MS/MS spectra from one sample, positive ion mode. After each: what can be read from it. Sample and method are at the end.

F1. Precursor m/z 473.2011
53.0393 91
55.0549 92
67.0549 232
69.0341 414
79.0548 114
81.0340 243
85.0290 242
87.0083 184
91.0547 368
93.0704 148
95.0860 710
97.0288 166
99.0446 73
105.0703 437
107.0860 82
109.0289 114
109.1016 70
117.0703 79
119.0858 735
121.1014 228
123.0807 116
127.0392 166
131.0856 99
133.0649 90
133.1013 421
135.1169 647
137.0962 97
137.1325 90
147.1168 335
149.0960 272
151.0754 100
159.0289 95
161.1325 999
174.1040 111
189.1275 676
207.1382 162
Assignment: Ion C22H33O11+, likely [M+H]+ of C22H32O11; structure open. It comes off at 8.5 min.
Fragment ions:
  207.1382 C13H19O2+
  189.1275 C13H17O+
  174.1040 C12H14O+•
  161.1325 C12H17+
  159.0289 C6H7O5+
  151.0754 C9H11O2+
  149.0960 C10H13O+
  147.1168 C11H15+
  137.1325 C10H17+
  137.0962 C9H13O+
  135.1169 C10H15+
  133.1013 C10H13+
  133.0649 C9H9O+
  131.0856 C10H11+
  127.0392 C6H7O3+
  123.0807 C8H11O+
  121.1014 C9H13+
  119.0858 C9H11+
  117.0703 C9H9+
  109.1016 C8H13+
  109.0289 C6H5O2+
  107.0860 C8H11+
  105.0703 C8H9+
  99.0446 C5H7O2+
  97.0288 C5H5O2+
  95.0860 C7H11+
  93.0704 C7H9+
  91.0547 C7H7+
  87.0083 C3H3O3+
  85.0290 C4H5O2+
  81.0340 C5H5O+
  79.0548 C6H7+
  69.0341 C4H5O+
  67.0549 C5H7+
  55.0549 C4H7+
  53.0393 C4H5+

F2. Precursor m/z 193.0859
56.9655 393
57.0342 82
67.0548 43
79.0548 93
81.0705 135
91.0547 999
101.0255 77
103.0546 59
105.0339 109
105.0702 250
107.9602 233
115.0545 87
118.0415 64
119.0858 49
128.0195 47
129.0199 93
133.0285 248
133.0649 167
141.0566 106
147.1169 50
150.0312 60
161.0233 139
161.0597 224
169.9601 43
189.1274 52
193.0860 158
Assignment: Ion formula C11H13O3+; adduct and structure open. It comes off at 8.5 min.
Fragment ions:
  193.0860 C11H13O3+ (precursor)
  161.0597 C10H9O2+ (loss of CH4O)
  133.0649 C9H9O+ (loss of C2H4O2)
  133.0285 C8H5O2+ (loss of C3H8O)
  119.0858 C9H11+ (loss of C2H2O3)
  115.0545 C9H7+ (loss of C2H6O3)
  105.0702 C8H9+ (loss of C3H4O3)
  105.0339 C7H5O+ (loss of C4H8O2)
  103.0546 C8H7+ (loss of C3H6O3)
  91.0547 C7H7+
  81.0705 C6H9+
  79.0548 C6H7+
  67.0548 C5H7+
  57.0342 C3H5O+

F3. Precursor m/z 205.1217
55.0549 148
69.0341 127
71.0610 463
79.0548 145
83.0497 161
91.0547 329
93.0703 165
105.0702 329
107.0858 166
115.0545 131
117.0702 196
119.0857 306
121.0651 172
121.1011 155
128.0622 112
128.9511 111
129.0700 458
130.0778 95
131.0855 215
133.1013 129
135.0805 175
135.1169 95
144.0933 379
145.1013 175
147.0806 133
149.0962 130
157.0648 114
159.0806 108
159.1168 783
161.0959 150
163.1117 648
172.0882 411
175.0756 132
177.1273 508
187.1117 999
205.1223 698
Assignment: Ion formula C13H17O2+; adduct and structure open. It comes off at 8.5 min.
Fragment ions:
  205.1223 C13H17O2+ (precursor)
  187.1117 C13H15O+ (loss of H2O)
  177.1273 C12H17O+ (loss of CO)
  175.0756 C11H11O2+ (loss of C2H6)
  172.0882 C12H12O+•
  163.1117 C11H15O+ (loss of C2H2O)
  161.0959 C11H13O+ (loss of C2H4O)
  159.1168 C12H15+ (loss of CH2O2)
  159.0806 C11H11O+ (loss of C2H6O)
  157.0648 C11H9O+ (loss of C2H8O)
  149.0962 C10H13O+ (loss of C3H4O)
  147.0806 C10H11O+ (loss of C3H6O)
  145.1013 C11H13+ (loss of C2H4O2)
  144.0933 C11H12+•
  135.1169 C10H15+ (loss of C3H2O2)
  135.0805 C9H11O+ (loss of C4H6O)
  133.1013 C10H13+ (loss of C3H4O2)
  131.0855 C10H11+ (loss of C3H6O2)
  129.0700 C10H9+ (loss of C3H8O2)
  128.0622 C10H8+•
  121.1011 C9H13+ (loss of C4H4O2)
  121.0651 C8H9O+ (loss of C5H8O)
  119.0857 C9H11+ (loss of C4H6O2)
  117.0702 C9H9+ (loss of C4H8O2)
  115.0545 C9H7+ (loss of C4H10O2)
  107.0858 C8H11+ (loss of C5H6O2)
  105.0702 C8H9+
  93.0703 C7H9+
  91.0547 C7H7+
  83.0497 C5H7O+
  79.0548 C6H7+
  69.0341 C4H5O+
  55.0549 C4H7+

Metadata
Species: Arabidopsis thaliana
Instrument: Q Exactive
Run details: method: C18 reverse phase, positive ESI, Q Exactive; setting: ambient light; extract: methanol-water (1:1); material: leaves; genotype: sulfotransferase 2a mutant; time: 1 h after wounding; treatment: wounding
Data set: Athaliana WT mutant 0-6h positive mode
Accession: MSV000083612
